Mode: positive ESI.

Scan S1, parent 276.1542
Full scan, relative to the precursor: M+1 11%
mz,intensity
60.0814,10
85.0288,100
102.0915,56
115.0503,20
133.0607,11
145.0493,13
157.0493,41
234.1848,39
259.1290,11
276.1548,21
Ion formula C11H22N3O5+; adduct and structure open. Confidence 0.99. Observed at 6.6 min. Collision energy 35.
Peaks: 276.1548: C11H22N3O5+ precursor; 259.1290: C11H19N2O5+ (NH3 lost); 157.0493: C7H9O4+; 145.0493: C6H9O4+; 133.0607: C4H9N2O3+; 115.0503: C4H7N2O2+; 102.0915: C5H12NO+; 85.0288: C4H5O2+; 60.0814: C3H10N+

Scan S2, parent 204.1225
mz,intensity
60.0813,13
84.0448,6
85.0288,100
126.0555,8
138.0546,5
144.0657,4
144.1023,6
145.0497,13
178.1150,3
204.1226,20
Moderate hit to Acetylcarnitine, CC(=O)OC(CC(=O)[O-])C[N+](C)(C)C; C9H17NO4 as [M+H]+. The formula is firmer than the structure. In shorthand, CAR 2:0. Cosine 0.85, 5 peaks. Observed at 7.0 min. Collision energy 35.
Peaks: 204.1226: C9H18NO4+ precursor; 145.0497: C6H9O4+ (C3H9N lost); 144.1023: C7H14NO2+ (C2H4O2 lost); 85.0288: C4H5O2+; 60.0813: C3H10N+

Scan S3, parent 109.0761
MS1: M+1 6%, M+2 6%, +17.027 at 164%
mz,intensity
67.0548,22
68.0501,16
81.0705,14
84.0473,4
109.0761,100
Ion formula C6H9N2+; adduct and structure open. Likely class: Diazines. Confidence 1.00. Observed at 10.8 min. Collision energy 35.
Peaks: 109.0761: C6H9N2+ precursor; 68.0501: C4H6N+ (C2H3N lost); 67.0548: C5H7+ (CH2N2 lost)

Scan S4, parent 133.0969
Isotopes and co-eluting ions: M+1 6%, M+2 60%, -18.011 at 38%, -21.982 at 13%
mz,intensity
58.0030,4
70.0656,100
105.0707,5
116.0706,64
Ion formula C5H13N2O2+; adduct and structure open. Confidence 1.00. Observed at 11.2 min. Collision energy 35.
Peaks: 116.0706: C5H10NO2+ (NH3 lost); 70.0656: C4H8N+ (CH5NO2 lost)

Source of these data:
Organism or sample type: Mus musculus
MS platform: Thermo Q Exactive Orbitrap
Run details: material: placenta; method: HILIC, polarity switching, 13C-glucose tracing; genotype: Akita (diabetic dam); chromatography: HILIC; SeQuant ZIC-HILIC (150 x 2.1mm,5um)
Data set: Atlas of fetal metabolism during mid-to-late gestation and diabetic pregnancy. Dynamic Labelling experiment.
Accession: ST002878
